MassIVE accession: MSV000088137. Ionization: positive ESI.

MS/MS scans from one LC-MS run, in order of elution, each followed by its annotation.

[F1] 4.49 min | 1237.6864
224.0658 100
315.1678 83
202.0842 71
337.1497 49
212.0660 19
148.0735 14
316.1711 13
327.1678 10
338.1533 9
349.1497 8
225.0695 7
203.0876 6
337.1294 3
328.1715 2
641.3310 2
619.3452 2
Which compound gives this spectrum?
Unassigned.

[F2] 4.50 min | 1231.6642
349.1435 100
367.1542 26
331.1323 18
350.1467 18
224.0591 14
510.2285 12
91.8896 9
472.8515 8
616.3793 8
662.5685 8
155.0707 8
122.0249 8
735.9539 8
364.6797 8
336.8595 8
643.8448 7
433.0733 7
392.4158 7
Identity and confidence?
Not annotated.

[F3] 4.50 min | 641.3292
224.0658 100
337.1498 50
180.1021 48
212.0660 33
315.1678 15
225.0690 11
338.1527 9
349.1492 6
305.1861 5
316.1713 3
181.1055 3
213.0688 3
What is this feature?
No confident match or formula.

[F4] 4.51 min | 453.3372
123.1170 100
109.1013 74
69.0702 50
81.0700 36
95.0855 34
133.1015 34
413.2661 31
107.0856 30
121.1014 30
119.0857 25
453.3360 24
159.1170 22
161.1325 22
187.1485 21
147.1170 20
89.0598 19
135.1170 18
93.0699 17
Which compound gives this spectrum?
Ion formula C30H45O3+; adduct and structure open. Likely class: Prenol lipids.
Fragment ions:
  m/z 453.3360 C30H45O3+ precursor
  m/z 187.1485 C14H19+
  m/z 161.1325 C12H17+
  m/z 159.1170 C12H15+
  m/z 147.1170 C11H15+
  m/z 135.1170 C10H15+
  m/z 133.1015 C10H13+
  m/z 123.1170 C9H15+
  m/z 121.1014 C9H13+
  m/z 119.0857 C9H11+
  m/z 109.1013 C8H13+
  m/z 107.0856 C8H11+
  m/z 95.0855 C7H11+
  m/z 93.0699 C7H9+
  m/z 81.0700 C6H9+
  m/z 69.0702 C5H9+

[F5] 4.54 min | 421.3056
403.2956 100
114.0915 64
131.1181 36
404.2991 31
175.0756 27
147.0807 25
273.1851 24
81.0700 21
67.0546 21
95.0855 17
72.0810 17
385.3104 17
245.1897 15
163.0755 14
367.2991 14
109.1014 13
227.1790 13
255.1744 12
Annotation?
Likely formula C24H40N2O4 ([M+H]+, ion C24H41N2O4+).
Fragment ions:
  m/z 403.2956 C24H39N2O3+ (H2O lost)
  m/z 273.1851 C18H25O2+
  m/z 245.1897 C17H25O+
  m/z 227.1790 C17H23+
  m/z 175.0756 C11H11O2+
  m/z 163.0755 C10H11O2+
  m/z 147.0807 C10H11O+
  m/z 131.1181 C6H15N2O+
  m/z 114.0915 C6H12NO+
  m/z 109.1014 C8H13+
  m/z 95.0855 C7H11+
  m/z 81.0700 C6H9+
  m/z 72.0810 C4H10N+
  m/z 67.0546 C5H7+

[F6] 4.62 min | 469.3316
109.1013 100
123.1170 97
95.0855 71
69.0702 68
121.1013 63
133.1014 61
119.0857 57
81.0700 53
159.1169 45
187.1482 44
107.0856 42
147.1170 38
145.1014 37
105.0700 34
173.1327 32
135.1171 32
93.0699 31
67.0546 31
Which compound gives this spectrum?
Likely formula C30H44O4 ([M+H]+, ion C30H45O4+). Likely class: Prenol lipids.
Fragment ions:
  m/z 187.1482 C14H19+
  m/z 173.1327 C13H17+
  m/z 159.1169 C12H15+
  m/z 147.1170 C11H15+
  m/z 145.1014 C11H13+
  m/z 135.1171 C10H15+
  m/z 133.1014 C10H13+
  m/z 123.1170 C9H15+
  m/z 121.1013 C9H13+
  m/z 119.0857 C9H11+
  m/z 109.1013 C8H13+
  m/z 107.0856 C8H11+
  m/z 105.0700 C8H9+
  m/z 95.0855 C7H11+
  m/z 93.0699 C7H9+
  m/z 81.0700 C6H9+
  m/z 69.0702 C5H9+
  m/z 67.0546 C5H7+
Structure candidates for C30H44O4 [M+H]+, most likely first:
  0.08 CC1(C(=O)O)CCC2(C)CCC3(C)C(=C2C1)CC(=O)C1C2(C)CCC(=O)C(C)(C)C2CCC13C
  0.03 CC1(C)CCC23CCC4(C)C(CCC5C6(C)CC(=O)C(=O)C(C)(C)C6CCC54C)C2C1OC3=O
  0.89 none of these

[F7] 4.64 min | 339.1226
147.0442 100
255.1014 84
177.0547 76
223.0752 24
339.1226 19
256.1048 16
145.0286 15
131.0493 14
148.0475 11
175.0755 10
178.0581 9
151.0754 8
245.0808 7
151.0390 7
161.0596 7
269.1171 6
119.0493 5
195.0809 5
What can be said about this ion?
Putatively Demethoxycurcumin (C20H18O5, [M+H]+): COc1cc(C=CC(=O)CC(=O)C=Cc2ccc(O)cc2)ccc1O.
Fragment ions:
  m/z 339.1226 C20H19O5+ precursor
  m/z 269.1171 C17H17O3+ (C3H2O2 lost)
  m/z 255.1014 C16H15O3+ (C4H4O2 lost)
  m/z 245.0808 C14H13O4+ from *C=CC(=O)CC(=O)C=Cc1ccc(O)c(OC)c1
  m/z 223.0752 C15H11O2+
  m/z 195.0809 C14H11O+
  m/z 177.0547 C10H9O3+ feruloyl acylium
  m/z 175.0755 C11H11O2+
  m/z 161.0596 C10H9O2+ from *CC(=O)C=Cc1ccc(O)cc1
  m/z 151.0754 C9H11O2+
  m/z 151.0390 C8H7O3+
  m/z 147.0442 C9H7O2+ coumaroyl acylium
  m/z 145.0286 C9H5O2+
  m/z 131.0493 C9H7O+
  m/z 119.0493 C8H7O+ from *C=Cc1ccc(O)cc1

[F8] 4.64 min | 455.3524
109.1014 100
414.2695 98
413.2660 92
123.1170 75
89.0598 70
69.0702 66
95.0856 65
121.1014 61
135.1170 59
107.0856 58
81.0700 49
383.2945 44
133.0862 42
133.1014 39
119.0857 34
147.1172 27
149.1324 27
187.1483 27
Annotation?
Ion formula C30H47O3+; adduct and structure open.
Fragment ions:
  m/z 383.2945 C26H39O2+ (C4H8O lost)
  m/z 187.1483 C14H19+
  m/z 149.1324 C11H17+
  m/z 147.1172 C11H15+
  m/z 135.1170 C10H15+
  m/z 133.1014 C10H13+
  m/z 123.1170 C9H15+
  m/z 121.1014 C9H13+
  m/z 119.0857 C9H11+
  m/z 109.1014 C8H13+
  m/z 107.0856 C8H11+
  m/z 95.0856 C7H11+
  m/z 81.0700 C6H9+
  m/z 69.0702 C5H9+

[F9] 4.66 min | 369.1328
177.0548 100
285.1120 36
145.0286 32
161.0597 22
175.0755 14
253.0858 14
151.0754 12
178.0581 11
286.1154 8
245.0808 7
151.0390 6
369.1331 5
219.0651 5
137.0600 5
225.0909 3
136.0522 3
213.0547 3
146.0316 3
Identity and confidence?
Level 2: curcumin | C21H20O6 | [M+H]+ | COc1cc(C=CC(=O)CC(=O)C=Cc2ccc(O)c(OC)c2)ccc1O The isomer COc1cc(C=CC(=O)C=C(O)C=Cc2ccc(O)c(OC)c2)ccc1O fits about as well.
Fragment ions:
  m/z 369.1331 C21H21O6+ precursor
  m/z 285.1120 C17H17O4+ (C4H4O2 lost)
  m/z 253.0858 C16H13O3+
  m/z 245.0808 C14H13O4+
  m/z 219.0651 C12H11O4+
  m/z 213.0547 C13H9O3+
  m/z 177.0548 C10H9O3+
  m/z 175.0755 C11H11O2+
  m/z 161.0597 C10H9O2+
  m/z 151.0754 C9H11O2+
  m/z 151.0390 C8H7O3+
  m/z 145.0286 C9H5O2+
  m/z 137.0600 C8H9O2+

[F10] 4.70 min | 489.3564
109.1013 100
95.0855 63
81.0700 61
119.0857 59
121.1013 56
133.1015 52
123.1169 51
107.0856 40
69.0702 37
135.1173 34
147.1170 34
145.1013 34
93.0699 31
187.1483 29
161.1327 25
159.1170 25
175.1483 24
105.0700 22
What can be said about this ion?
Level 3: related to the [M+H]+ ion of a known compound, CC(=CCCC(C)C1CCC2(C)C3=CCC4C(C)(C)C(=O)CCC4(C)C3CCC12C)C(=O)O, with +H2O2 (+34.0055 Da). That gives C30H48O5 ([M+H]+). Most simply two hydroxyls across a double bond, position undetermined. The scaffold is a hypothesis.
Fragment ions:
  m/z 187.1483 C14H19+
  m/z 175.1483 C13H19+
  m/z 161.1327 C12H17+
  m/z 159.1170 C12H15+
  m/z 147.1170 C11H15+
  m/z 145.1013 C11H13+
  m/z 135.1173 C10H15+
  m/z 133.1015 C10H13+
  m/z 123.1169 C9H15+
  m/z 121.1013 C9H13+
  m/z 119.0857 C9H11+
  m/z 109.1013 C8H13+
  m/z 107.0856 C8H11+
  m/z 105.0700 C8H9+
  m/z 95.0855 C7H11+
  m/z 93.0699 C7H9+
  m/z 81.0700 C6H9+
  m/z 69.0702 C5H9+

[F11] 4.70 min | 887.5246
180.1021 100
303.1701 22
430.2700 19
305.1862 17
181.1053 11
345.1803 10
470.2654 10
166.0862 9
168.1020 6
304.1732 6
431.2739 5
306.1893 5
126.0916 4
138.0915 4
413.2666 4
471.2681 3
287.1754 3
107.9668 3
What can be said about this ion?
No annotation.

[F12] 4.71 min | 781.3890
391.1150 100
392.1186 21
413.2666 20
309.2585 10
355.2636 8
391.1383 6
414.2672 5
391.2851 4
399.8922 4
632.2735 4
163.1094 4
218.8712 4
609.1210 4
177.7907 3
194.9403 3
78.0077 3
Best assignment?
Unassigned.

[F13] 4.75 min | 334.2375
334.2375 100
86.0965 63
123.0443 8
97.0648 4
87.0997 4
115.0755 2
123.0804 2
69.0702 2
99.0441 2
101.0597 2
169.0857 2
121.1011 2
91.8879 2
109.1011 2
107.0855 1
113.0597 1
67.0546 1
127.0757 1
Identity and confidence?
Likely formula C20H31NO3 ([M+H]+, ion C20H32NO3+). Likely class: Piperidines.
Fragment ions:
  m/z 334.2375 C20H32NO3+ precursor
  m/z 123.0443 C7H7O2+
  m/z 97.0648 C6H9O+
  m/z 86.0965 C5H12N+
Structure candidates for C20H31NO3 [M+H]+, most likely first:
  0.22 O=C(CCCCCCCCc1ccc(O)c(O)c1)N1CCCCC1 (in silico)
  0.78 none of these

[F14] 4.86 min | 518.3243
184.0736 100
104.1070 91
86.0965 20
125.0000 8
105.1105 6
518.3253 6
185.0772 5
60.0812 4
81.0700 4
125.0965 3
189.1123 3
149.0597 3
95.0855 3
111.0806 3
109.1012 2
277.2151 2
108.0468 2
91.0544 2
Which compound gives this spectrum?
lysophosphatidylcholine; LPC 18:3; C26H48NO7P; [M+H]+.
Fragment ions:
  m/z 518.3253 C26H49NO7P+ precursor
  m/z 184.0736 C5H15NO4P+
  m/z 125.0000 C2H6O4P+
  m/z 104.1070 C5H14NO+
  m/z 86.0965 C5H12N+
  m/z 60.0812 C3H10N+

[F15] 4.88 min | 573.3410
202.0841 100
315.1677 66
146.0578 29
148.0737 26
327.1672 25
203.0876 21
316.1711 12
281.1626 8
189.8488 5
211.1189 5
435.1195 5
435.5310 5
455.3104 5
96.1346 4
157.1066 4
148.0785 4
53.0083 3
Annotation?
Unknown.

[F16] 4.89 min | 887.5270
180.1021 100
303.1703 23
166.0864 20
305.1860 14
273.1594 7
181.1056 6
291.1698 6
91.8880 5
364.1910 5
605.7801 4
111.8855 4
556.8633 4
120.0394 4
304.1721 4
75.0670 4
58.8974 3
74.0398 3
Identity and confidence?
Unknown.

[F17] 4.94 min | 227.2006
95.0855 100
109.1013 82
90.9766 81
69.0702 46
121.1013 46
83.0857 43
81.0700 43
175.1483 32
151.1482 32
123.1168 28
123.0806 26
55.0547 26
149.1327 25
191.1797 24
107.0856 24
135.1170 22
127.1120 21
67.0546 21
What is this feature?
Likely formula C14H26O2 ([M+H]+, ion C14H27O2+).
Fragment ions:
  m/z 191.1797 C14H23+ (2 H2O lost)
  m/z 175.1483 C13H19+ (CH8O2 lost)
  m/z 151.1482 C11H19+ (C3H8O2 lost)
  m/z 149.1327 C11H17+ (C3H10O2 lost)
  m/z 127.1120 C8H15O+
  m/z 123.1168 C9H15+
  m/z 123.0806 C8H11O+
  m/z 121.1013 C9H13+
  m/z 109.1013 C8H13+
  m/z 107.0856 C8H11+
  m/z 95.0855 C7H11+
  m/z 83.0857 C6H11+
  m/z 81.0700 C6H9+
  m/z 69.0702 C5H9+
  m/z 67.0546 C5H7+
  m/z 55.0547 C4H7+

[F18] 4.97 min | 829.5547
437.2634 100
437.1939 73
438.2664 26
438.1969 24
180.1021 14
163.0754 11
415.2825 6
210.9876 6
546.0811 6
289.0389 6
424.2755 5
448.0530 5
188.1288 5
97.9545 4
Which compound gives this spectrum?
Unknown.

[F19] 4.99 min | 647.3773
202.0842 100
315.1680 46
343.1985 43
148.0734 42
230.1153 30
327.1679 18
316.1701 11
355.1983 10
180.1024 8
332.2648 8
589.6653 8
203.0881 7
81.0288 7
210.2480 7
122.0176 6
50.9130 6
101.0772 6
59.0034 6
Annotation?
Unknown.

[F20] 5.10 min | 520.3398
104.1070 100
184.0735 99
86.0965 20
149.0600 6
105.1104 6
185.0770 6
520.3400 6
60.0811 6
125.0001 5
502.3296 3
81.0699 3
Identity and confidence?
Lipid: LPC 18:2 (C26H50NO7P, [M+H]+).
Fragment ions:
  m/z 520.3400 C26H51NO7P+ precursor
  m/z 184.0735 C5H15NO4P+
  m/z 149.0600 C9H9O2+
  m/z 125.0001 C2H6O4P+
  m/z 104.1070 C5H14NO+
  m/z 86.0965 C5H12N+
  m/z 60.0811 C3H10N+
